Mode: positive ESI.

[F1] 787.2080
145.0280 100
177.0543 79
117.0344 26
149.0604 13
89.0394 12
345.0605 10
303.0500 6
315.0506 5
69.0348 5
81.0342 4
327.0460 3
The ion is C37H39O19+. (p = 0.95).
Annotated peaks: 89.0394 C7H5+; 117.0344 C8H5O+; 145.0280 C9H5O2+; 149.0604 C9H9O2+; 177.0543 C10H9O3+; 303.0500 C15H11O7+; 315.0506 C16H11O7+; 345.0605 C17H13O8+

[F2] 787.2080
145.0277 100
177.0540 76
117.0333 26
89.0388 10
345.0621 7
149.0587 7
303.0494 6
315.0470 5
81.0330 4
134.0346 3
The ion is C37H39O19+. (p = 0.95).
Annotated peaks: 81.0330 C5H5O+; 89.0388 C7H5+; 117.0333 C8H5O+; 145.0277 C9H5O2+; 177.0540 C10H9O3+; 303.0494 C15H11O7+

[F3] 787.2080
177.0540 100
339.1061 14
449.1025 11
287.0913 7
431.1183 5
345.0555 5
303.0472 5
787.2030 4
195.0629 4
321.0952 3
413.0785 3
COc1cc(C=CC(=O)OCC2OC(OC3C(Oc4c(-c5ccc(O)c(O)c5)oc5cc(O)cc(O)c5c4=O)OC(C)C(O)C3O)C(O)C(O)C2O)ccc1O or a close isomer (C37H38O19, [M+H]+). Likely class: Flavonoids. (p = 0.93).
Ranked candidates for C37H38O19 [M+H]+: 0.13 COc1cc(C=CC(=O)OCC2OC(OC3C(Oc4c(-c5ccc(O)c(O)c5)oc5cc(O)cc(O)c5c4=O)OC(C)C(O)C3O)C(O)C(O)C2O)ccc1O; 0.05 COc1cc(C=CC(=O)OCC2OC(Oc3c(-c4ccc(O)c(O)c4)oc4cc(O)cc(O)c4c3=O)C(OC3OC(C)C(O)C(O)C3O)C(O)C2O)ccc1O (in silico); 0.82 other
Annotated peaks: 177.0540 C10H9O3+; 287.0913 C16H15O5+; 431.1183 C18H23O12+; 787.2030 precursor

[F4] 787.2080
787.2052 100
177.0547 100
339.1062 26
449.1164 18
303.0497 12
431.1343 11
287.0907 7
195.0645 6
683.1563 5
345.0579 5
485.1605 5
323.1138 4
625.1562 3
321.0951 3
Level 2: C37H38O19 | [M+H]+ | COc1cc(C=CC(=O)OCC2OC(OC3C(Oc4c(-c5ccc(O)c(O)c5)oc5cc(O)cc(O)c5c4=O)OC(C)C(O)C3O)C(O)C(O)C2O)ccc1O A positional isomer or stereoisomer could give the same spectrum.
Annotated peaks: 177.0547 C10H9O3+; 195.0645 C10H11O4+; 287.0907 C16H15O5+; 303.0497 C15H11O7+; 431.1343 C22H23O9+; 485.1605 C29H25O7+; 625.1562 C31H29O14+ (C6H10O5 lost); 787.2052 precursor

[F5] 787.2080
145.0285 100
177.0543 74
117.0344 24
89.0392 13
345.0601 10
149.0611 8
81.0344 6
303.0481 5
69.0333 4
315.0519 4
The ion is C37H39O19+. Likely class: Flavonoids. (p = 0.95).
Annotated peaks: 69.0333 C4H5O+; 81.0344 C5H5O+; 89.0392 C7H5+; 117.0344 C8H5O+; 145.0285 C9H5O2+; 177.0543 C10H9O3+; 345.0601 C17H13O8+

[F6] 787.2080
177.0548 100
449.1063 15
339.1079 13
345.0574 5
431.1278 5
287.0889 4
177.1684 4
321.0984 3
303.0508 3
COc1cc(C=CC(=O)OCC2OC(OC3C(Oc4c(-c5ccc(O)c(O)c5)oc5cc(O)cc(O)c5c4=O)OC(C)C(O)C3O)C(O)C(O)C2O)ccc1O or a close isomer (C37H38O19, [M+H]+). (p = 0.94).
Ranked candidates for C37H38O19 [M+H]+: 0.13 COc1cc(C=CC(=O)OCC2OC(OC3C(Oc4c(-c5ccc(O)c(O)c5)oc5cc(O)cc(O)c5c4=O)OC(C)C(O)C3O)C(O)C(O)C2O)ccc1O; 0.05 COc1cc(C=CC(=O)OCC2OC(Oc3c(-c4ccc(O)c(O)c4)oc4cc(O)cc(O)c4c3=O)C(OC3OC(C)C(O)C(O)C3O)C(O)C2O)ccc1O (in silico); 0.82 other
Annotated peaks: 177.0548 C10H9O3+; 339.1079 C16H19O8+; 431.1278 C29H19O4+

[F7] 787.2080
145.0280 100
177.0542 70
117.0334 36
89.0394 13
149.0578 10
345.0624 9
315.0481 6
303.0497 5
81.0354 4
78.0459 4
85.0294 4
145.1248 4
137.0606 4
The ion is C37H39O19+. Likely class: Flavonoids. (p = 0.95).
Annotated peaks: 89.0394 C7H5+; 117.0334 C8H5O+; 145.0280 C9H5O2+; 177.0542 C10H9O3+; 303.0497 C15H11O7+

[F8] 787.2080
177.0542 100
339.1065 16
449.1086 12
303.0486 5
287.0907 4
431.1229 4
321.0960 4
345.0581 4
C37H38O19, [M+H]+, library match (level 2). SMILES COc1cc(C=CC(=O)OCC2OC(OC3C(Oc4c(-c5ccc(O)c(O)c5)oc5cc(O)cc(O)c5c4=O)OC(C)C(O)C3O)C(O)C(O)C2O)ccc1O Isomers are not excluded.
Annotated peaks: 177.0542 C10H9O3+; 287.0907 C16H15O5+; 321.0960 C16H17O7+; 339.1065 C16H19O8+

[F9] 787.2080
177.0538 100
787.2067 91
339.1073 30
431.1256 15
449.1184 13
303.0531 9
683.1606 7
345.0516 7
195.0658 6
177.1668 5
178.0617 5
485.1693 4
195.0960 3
COc1cc(C=CC(=O)OCC2OC(OC3C(Oc4c(-c5ccc(O)c(O)c5)oc5cc(O)cc(O)c5c4=O)OC(C)C(O)C3O)C(O)C(O)C2O)ccc1O or a close isomer (C37H38O19, [M+H]+). (p = 0.91).
Ranked candidates for C37H38O19 [M+H]+: 0.13 COc1cc(C=CC(=O)OCC2OC(OC3C(Oc4c(-c5ccc(O)c(O)c5)oc5cc(O)cc(O)c5c4=O)OC(C)C(O)C3O)C(O)C(O)C2O)ccc1O; 0.05 COc1cc(C=CC(=O)OCC2OC(Oc3c(-c4ccc(O)c(O)c4)oc4cc(O)cc(O)c4c3=O)C(OC3OC(C)C(O)C(O)C3O)C(O)C2O)ccc1O (in silico); 0.82 other
Annotated peaks: 177.0538 C10H9O3+; 195.0658 C10H11O4+; 339.1073 C16H19O8+; 683.1606 C33H31O16+ (C4H8O3 lost); 787.2067 precursor

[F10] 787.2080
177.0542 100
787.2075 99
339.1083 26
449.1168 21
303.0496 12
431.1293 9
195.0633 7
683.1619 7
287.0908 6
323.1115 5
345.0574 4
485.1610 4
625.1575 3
[M+H]+ of C37H38O19; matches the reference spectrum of COc1cc(C=CC(=O)OCC2OC(OC3C(Oc4c(-c5ccc(O)c(O)c5)oc5cc(O)cc(O)c5c4=O)OC(C)C(O)C3O)C(O)C(O)C2O)ccc1O. Isomers are not excluded.
Annotated peaks: 177.0542 C10H9O3+; 287.0908 C16H15O5+; 303.0496 C15H11O7+; 339.1083 C16H19O8+; 683.1619 C33H31O16+ (C4H8O3 lost); 787.2075 precursor

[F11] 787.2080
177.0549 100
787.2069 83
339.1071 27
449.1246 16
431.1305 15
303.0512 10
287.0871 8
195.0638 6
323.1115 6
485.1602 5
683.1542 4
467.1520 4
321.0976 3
Level 2: C37H38O19 | [M+H]+ | COc1cc(C=CC(=O)OCC2OC(OC3C(Oc4c(-c5ccc(O)c(O)c5)oc5cc(O)cc(O)c5c4=O)OC(C)C(O)C3O)C(O)C(O)C2O)ccc1O No standard was run, so an isomer is possible.
Annotated peaks: 177.0549 C10H9O3+; 321.0976 C16H17O7+; 339.1071 C16H19O8+; 485.1602 C29H25O7+; 787.2069 precursor

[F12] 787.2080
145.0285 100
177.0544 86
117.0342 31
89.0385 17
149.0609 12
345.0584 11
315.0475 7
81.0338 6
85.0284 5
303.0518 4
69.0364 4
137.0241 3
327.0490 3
The ion is C37H39O19+. (p = 0.95).
Annotated peaks: 81.0338 C5H5O+; 85.0284 C4H5O2+; 89.0385 C7H5+; 117.0342 C8H5O+; 145.0285 C9H5O2+; 177.0544 C10H9O3+

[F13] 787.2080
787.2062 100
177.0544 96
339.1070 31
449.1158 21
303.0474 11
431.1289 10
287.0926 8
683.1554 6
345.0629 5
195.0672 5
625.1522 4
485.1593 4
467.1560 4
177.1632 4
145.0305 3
C37H38O19, [M+H]+, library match (level 2). SMILES COc1cc(C=CC(=O)OCC2OC(OC3C(Oc4c(-c5ccc(O)c(O)c5)oc5cc(O)cc(O)c5c4=O)OC(C)C(O)C3O)C(O)C(O)C2O)ccc1O Regioisomers cannot be ruled out by MS2.
Annotated peaks: 177.0544 C10H9O3+; 339.1070 C16H19O8+; 431.1289 C29H19O4+; 467.1560 C22H27O11+; 485.1593 C29H25O7+; 787.2062 precursor

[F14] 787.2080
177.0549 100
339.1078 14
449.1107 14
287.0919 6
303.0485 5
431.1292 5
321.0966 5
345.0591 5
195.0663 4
[M+H]+ of C37H38O19; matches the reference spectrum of COc1cc(C=CC(=O)OCC2OC(OC3C(Oc4c(-c5ccc(O)c(O)c5)oc5cc(O)cc(O)c5c4=O)OC(C)C(O)C3O)C(O)C(O)C2O)ccc1O. Isomers are not excluded.
Annotated peaks: 177.0549 C10H9O3+; 287.0919 C16H15O5+; 321.0966 C16H17O7+; 339.1078 C16H19O8+

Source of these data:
Organism: Ginkgo biloba
Acquired on: 6520B Q-TOF LC/MS
This injection: material: Quercetin-p-feruloyl-glucosyl-rhamnoside; run type: standard
Study: MS/MS spectra of 48 purified compounds from Ginkgo Biloba
Keywords: Purified compounds from Ginkgo Biloba
